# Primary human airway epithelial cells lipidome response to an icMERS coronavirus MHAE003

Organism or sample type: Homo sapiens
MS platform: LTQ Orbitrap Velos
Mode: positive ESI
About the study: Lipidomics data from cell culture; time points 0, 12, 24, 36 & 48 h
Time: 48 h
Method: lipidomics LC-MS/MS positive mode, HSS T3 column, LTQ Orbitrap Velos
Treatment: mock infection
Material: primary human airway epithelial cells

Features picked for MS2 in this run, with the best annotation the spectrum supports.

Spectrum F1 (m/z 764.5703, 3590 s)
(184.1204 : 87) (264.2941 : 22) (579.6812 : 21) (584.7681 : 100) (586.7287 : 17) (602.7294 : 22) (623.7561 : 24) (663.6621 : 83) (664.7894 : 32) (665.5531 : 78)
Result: No confident match or formula.

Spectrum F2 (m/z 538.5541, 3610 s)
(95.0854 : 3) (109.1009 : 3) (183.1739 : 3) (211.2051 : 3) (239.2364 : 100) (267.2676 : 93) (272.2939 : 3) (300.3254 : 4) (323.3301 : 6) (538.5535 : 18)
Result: Composition C35H72NO2+; not identified further. Confidence 0.93.
Annotated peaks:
  538.5535 C35H72NO2+ precursor
  323.3301 C22H43O+
  267.2676 C18H35O+
  239.2364 C16H31O+

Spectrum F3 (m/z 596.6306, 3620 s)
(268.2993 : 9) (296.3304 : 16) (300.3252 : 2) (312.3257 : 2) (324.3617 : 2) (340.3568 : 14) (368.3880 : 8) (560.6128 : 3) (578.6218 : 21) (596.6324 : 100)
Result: C39H82NO2+; most likely C39H81NO2 as [M+H]+. No structure assigned. Confidence 0.84.
Annotated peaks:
  596.6324 C39H82NO2+ precursor
  578.6218 C39H80NO+ (H2O lost)
  560.6128 C39H78N+ (2 H2O lost)
  368.3880 C24H50NO+
  340.3568 C22H46NO+
  324.3617 C22H46N+
  312.3257 C20H42NO+
  300.3252 C19H42NO+
  296.3304 C20H42N+
  268.2993 C18H38N+

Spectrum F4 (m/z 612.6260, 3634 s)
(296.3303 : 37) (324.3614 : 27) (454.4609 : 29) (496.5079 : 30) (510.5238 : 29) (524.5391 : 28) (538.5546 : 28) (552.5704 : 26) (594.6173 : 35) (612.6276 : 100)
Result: Formula C39H81NO3 ([M+H]+), rings plus double bonds: 0. No structure assigned.
Annotated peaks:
  612.6276 C39H82NO3+ precursor
  594.6173 C39H80NO2+ (H2O lost)
  552.5704 C36H74NO2+ (C3H8O lost)
  538.5546 C35H72NO2+ (C4H10O lost)
  524.5391 C34H70NO2+ (C5H12O lost)
  510.5238 C33H68NO2+
  496.5079 C32H66NO2+
  454.4609 C29H60NO2+
  324.3614 C22H46N+
  296.3303 C20H42N+

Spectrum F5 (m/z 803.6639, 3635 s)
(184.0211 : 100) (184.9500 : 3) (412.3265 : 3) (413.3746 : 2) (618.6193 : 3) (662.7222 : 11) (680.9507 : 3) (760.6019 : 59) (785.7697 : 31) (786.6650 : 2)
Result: Not annotated.

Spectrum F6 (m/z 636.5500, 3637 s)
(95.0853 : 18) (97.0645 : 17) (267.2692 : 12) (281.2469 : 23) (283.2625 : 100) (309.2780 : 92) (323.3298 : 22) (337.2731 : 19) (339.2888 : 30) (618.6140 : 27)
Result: Lipid: DG 18:1_18:2 (C39H70O5, [M+NH4]+).
Annotated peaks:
  339.2888 C21H39O3+
  337.2731 C21H37O3+
  323.3298 C22H43O+
  309.2780 C20H37O2+
  283.2625 C18H35O2+
  281.2469 C18H33O2+
  267.2692 C18H35O+
  97.0645 C6H9O+
  95.0853 C7H11+

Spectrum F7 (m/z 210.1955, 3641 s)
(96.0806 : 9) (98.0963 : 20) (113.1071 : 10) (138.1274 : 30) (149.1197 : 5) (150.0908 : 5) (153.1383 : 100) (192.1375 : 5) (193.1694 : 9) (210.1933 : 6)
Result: C12H24N3+; most likely C12H23N3 as [M+H]+. No structure assigned. Confidence 0.85.
Annotated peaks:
  193.1694 C12H21N2+ (NH3 lost)
  153.1383 C9H17N2+ (C3H7N lost)
  138.1274 C9H16N+ (C3H8N2 lost)
  113.1071 C6H13N2+ (C6H11N lost)
  98.0963 C6H12N+
  96.0806 C6H10N+

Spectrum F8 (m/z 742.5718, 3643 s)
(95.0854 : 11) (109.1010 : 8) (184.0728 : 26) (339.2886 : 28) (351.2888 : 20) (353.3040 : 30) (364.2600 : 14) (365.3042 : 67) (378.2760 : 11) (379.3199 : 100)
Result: C42H81NO7P+; most likely C42H80NO7P as [M+H]+. No structure assigned. Class: Glycerophospholipids. Confidence 0.93.
Annotated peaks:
  379.3199 C24H43O3+
  365.3042 C23H41O3+
  364.2600 C18H39NO4P+
  353.3040 C22H41O3+
  351.2888 C22H39O3+
  339.2886 C21H39O3+
  184.0728 C5H15NO4P+
  109.1010 C8H13+
  95.0854 C7H11+

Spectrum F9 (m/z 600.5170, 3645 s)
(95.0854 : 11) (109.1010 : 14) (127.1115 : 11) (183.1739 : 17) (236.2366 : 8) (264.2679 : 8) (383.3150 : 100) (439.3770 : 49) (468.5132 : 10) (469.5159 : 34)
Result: [M+NH4]+ of TG 32:0, C35H66O6 (rule-based lipid annotation).
Annotated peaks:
  468.5132 C31H66NO+
  439.3770 C27H51O4+
  383.3150 C23H43O4+
  264.2679 C18H34N+
  236.2366 C16H30N+
  183.1739 C12H23O+
  127.1115 C8H15O+
  109.1010 C8H13+
  95.0854 C7H11+

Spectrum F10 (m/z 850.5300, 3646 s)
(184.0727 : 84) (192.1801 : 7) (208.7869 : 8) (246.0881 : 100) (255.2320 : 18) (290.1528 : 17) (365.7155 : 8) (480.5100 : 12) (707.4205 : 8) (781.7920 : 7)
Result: Fragments are those of a phosphatidylcholine. Mass fits PC 42:12, C50H76NO8P, as [M+H]+.
Annotated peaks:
  480.5100 C32H66NO+
  255.2320 C16H31O2+
  246.0881 C10H17NO4P+
  184.0727 C5H15NO4P+

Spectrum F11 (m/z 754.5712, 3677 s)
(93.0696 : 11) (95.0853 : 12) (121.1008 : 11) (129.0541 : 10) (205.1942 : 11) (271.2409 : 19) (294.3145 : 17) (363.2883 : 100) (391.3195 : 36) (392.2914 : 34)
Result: Composition C43H81NO7P+; not identified further. Class: Glycerophospholipids. Confidence 1.00.
Annotated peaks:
  391.3195 C25H43O3+
  363.2883 C23H39O3+
  294.3145 C20H40N+
  271.2409 C20H31+
  205.1942 C15H25+
  129.0541 C6H9O3+
  121.1008 C9H13+
  95.0853 C7H11+
  93.0696 C7H9+

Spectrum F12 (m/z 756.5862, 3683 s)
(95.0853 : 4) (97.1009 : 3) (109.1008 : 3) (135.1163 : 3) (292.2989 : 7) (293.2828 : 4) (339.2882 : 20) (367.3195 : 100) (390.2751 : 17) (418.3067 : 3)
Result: Composition C43H83NO7P+; not identified further. Class: Glycerophospholipids. Confidence 0.99.
Annotated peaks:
  390.2751 C20H41NO4P+
  367.3195 C23H43O3+
  339.2882 C21H39O3+
  292.2989 C20H38N+

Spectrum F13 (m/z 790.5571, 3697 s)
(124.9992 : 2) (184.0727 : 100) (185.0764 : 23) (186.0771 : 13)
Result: C42H81NO10P+; most likely C42H80NO10P as [M+H]+. No structure assigned. Class: Glycerophospholipids. Confidence 0.93.
Annotated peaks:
  184.0727 C5H15NO4P+

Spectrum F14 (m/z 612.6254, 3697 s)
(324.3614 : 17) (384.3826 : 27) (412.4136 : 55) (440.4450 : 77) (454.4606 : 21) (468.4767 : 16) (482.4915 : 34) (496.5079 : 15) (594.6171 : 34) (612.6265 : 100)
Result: C39H82NO3+ fits the precursor and fragments; [M+H]+ of C39H81NO3. Structure not assigned.
Annotated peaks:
  612.6265 C39H82NO3+ precursor
  594.6171 C39H80NO2+ (H2O lost)
  496.5079 C32H66NO2+
  482.4915 C31H64NO2+
  468.4767 C30H62NO2+
  454.4606 C29H60NO2+
  440.4450 C28H58NO2+
  412.4136 C26H54NO2+
  384.3826 C24H50NO2+
  324.3614 C22H46N+

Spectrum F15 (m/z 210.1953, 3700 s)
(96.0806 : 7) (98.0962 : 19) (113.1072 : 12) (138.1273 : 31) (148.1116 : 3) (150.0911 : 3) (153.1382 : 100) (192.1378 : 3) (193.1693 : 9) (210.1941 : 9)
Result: C12H24N3+; most likely C12H23N3 as [M+H]+. No structure assigned. Confidence 0.85.
Annotated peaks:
  210.1941 C12H24N3+ precursor
  193.1693 C12H21N2+ (NH3 lost)
  153.1382 C9H17N2+ (C3H7N lost)
  138.1273 C9H16N+ (C3H8N2 lost)
  113.1072 C6H13N2+ (C6H11N lost)
  98.0962 C6H12N+
  96.0806 C6H10N+

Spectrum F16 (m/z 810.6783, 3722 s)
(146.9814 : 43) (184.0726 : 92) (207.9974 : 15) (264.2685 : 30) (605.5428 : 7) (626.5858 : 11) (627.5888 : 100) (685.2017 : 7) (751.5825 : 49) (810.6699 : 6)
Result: Lipid: HexCer 18:1;O2/24:1 (C48H91NO8, [M+H]+). Double-bond positions are not determined.
Annotated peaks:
  627.5888 C39H79O5+
  264.2685 C18H34N+

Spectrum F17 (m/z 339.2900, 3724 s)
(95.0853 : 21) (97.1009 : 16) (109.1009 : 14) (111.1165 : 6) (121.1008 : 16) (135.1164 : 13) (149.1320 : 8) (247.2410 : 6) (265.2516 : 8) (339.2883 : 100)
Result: Composition C21H39O3+; not identified further. Confidence 1.00.
Annotated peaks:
  339.2883 C21H39O3+ precursor
  265.2516 C18H33O+ (C3H6O2 lost)
  247.2410 C18H31+ (C3H8O3 lost)
  149.1320 C11H17+
  135.1164 C10H15+
  121.1008 C9H13+
  111.1165 C8H15+
  109.1009 C8H13+
  97.1009 C7H13+
  95.0853 C7H11+

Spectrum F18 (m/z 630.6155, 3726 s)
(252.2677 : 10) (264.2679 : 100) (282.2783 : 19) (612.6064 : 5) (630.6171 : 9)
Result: Fragments are those of a ceramide. Mass fits Cer 18:1;O2/24:1, C42H81NO3, as [M+H-H2O]+.
Annotated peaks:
  630.6171 C42H80NO2+ precursor
  612.6064 C42H78NO+ (H2O lost)
  282.2783 C18H36NO+
  264.2679 C18H34N+
  252.2677 C17H34N+

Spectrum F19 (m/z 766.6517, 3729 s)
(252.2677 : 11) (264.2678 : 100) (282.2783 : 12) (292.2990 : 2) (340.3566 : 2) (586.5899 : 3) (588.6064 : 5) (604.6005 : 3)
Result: C46H88NO7+; most likely C46H89NO8 as [M+H-H2O]+. No structure assigned. Class: Sphingolipids. Confidence 0.99.
Annotated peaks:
  588.6064 C40H78NO+
  282.2783 C18H36NO+
  264.2678 C18H34N+
  252.2677 C17H34N+

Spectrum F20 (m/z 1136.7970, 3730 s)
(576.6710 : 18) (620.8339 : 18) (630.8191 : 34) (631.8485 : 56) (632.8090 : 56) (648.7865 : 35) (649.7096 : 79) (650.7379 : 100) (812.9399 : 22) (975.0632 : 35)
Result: No confident match or formula.

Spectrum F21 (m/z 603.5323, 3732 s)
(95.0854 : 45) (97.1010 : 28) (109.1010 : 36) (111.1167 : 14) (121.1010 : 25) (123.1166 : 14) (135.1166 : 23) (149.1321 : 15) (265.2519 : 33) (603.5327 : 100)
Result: C39H71O4+; most likely C39H72O5 as [M+H-H2O]+. No structure assigned. Class: Glycerolipids. Confidence 0.96.
Annotated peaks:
  603.5327 C39H71O4+ precursor
  265.2519 C18H33O+
  149.1321 C11H17+
  135.1166 C10H15+
  123.1166 C9H15+
  121.1010 C9H13+
  111.1167 C8H15+
  109.1010 C8H13+
  97.1010 C7H13+
  95.0854 C7H11+

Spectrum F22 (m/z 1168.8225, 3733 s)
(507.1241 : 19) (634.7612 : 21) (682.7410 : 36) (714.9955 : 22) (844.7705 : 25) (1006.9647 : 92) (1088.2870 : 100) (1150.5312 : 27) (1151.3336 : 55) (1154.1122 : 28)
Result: Unknown.

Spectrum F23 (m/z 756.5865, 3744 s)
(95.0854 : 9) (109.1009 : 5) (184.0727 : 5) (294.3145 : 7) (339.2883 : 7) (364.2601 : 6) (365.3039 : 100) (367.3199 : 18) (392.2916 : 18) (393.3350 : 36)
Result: Composition C43H83NO7P+; not identified further. Class: Glycerophospholipids. Confidence 1.00.
Annotated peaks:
  393.3350 C25H45O3+
  367.3199 C23H43O3+
  365.3039 C23H41O3+
  339.2883 C21H39O3+
  294.3145 C20H40N+
  184.0727 C5H15NO4P+
  109.1009 C8H13+
  95.0854 C7H11+

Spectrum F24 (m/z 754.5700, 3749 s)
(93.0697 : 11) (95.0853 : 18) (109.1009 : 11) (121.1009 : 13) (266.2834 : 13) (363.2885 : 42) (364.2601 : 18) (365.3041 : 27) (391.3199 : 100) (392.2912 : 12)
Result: Composition C43H81NO7P+; not identified further. Class: Glycerophospholipids. Confidence 1.00.
Annotated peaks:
  391.3199 C25H43O3+
  365.3041 C23H41O3+
  364.2601 C18H39NO4P+
  363.2885 C23H39O3+
  266.2834 C18H36N+
  121.1009 C9H13+
  109.1009 C8H13+
  95.0853 C7H11+
  93.0697 C7H9+

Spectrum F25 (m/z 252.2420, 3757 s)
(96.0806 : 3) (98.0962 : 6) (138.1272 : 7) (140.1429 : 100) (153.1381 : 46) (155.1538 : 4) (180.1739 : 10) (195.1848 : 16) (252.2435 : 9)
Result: C15H30N3+; most likely C15H29N3 as [M+H]+. No structure assigned. Confidence 0.98.
Annotated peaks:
  252.2435 C15H30N3+ precursor
  195.1848 C12H23N2+ (C3H7N lost)
  180.1739 C12H22N+ (C3H8N2 lost)
  153.1381 C9H17N2+ (C6H13N lost)
  140.1429 C9H18N+
  138.1272 C9H16N+
  98.0962 C6H12N+

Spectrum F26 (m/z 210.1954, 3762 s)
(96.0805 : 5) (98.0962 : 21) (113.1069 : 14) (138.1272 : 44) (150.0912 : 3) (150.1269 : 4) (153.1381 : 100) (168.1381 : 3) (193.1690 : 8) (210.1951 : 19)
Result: C12H24N3+; most likely C12H23N3 as [M+H]+. No structure assigned. Confidence 0.85.
Annotated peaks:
  210.1951 C12H24N3+ precursor
  193.1690 C12H21N2+ (NH3 lost)
  153.1381 C9H17N2+ (C3H7N lost)
  150.1269 C10H16N+ (C2H8N2 lost)
  138.1272 C9H16N+ (C3H8N2 lost)
  113.1069 C6H13N2+ (C6H11N lost)
  98.0962 C6H12N+
  96.0805 C6H10N+

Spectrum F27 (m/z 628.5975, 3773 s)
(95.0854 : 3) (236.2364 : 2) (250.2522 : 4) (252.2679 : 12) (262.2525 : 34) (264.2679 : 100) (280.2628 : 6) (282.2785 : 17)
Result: Lipid: Cer 42:3;O2 (C42H79NO3, [M+H-H2O]+). Only the total of carbons and double bonds is known.
Annotated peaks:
  282.2785 C18H36NO+
  280.2628 C18H34NO+
  264.2679 C18H34N+
  262.2525 C18H32N+
  252.2679 C17H34N+
  250.2522 C17H32N+

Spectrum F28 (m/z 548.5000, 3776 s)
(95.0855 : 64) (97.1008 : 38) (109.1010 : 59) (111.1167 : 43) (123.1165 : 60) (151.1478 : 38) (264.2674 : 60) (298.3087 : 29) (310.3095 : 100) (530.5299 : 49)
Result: ceramide; Cer 18:1;O2/17:2; C35H65NO3; [M+H]+. Double-bond positions are not determined.
Annotated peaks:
  310.3095 C20H40NO+
  298.3087 C19H40NO+
  264.2674 C18H34N+
  151.1478 C11H19+
  123.1165 C9H15+
  111.1167 C8H15+
  109.1010 C8H13+
  97.1008 C7H13+
  95.0855 C7H11+

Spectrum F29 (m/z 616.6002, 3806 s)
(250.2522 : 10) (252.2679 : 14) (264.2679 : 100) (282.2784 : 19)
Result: Lipid: Cer 18:1;O2/23:1 (C41H79NO3, [M+H-H2O]+).
Annotated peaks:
  282.2784 C18H36NO+
  264.2679 C18H34N+
  252.2679 C17H34N+
  250.2522 C17H32N+

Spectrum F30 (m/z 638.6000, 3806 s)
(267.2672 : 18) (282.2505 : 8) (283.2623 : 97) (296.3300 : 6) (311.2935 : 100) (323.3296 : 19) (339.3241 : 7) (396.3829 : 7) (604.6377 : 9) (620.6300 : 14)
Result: Composition C40H80NO4+; not identified further. Confidence 0.95.
Annotated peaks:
  396.3829 C25H50NO2+
  339.3241 C22H43O2+
  323.3296 C22H43O+
  311.2935 C20H39O2+
  296.3300 C20H42N+
  283.2623 C18H35O2+
  267.2672 C18H35O+
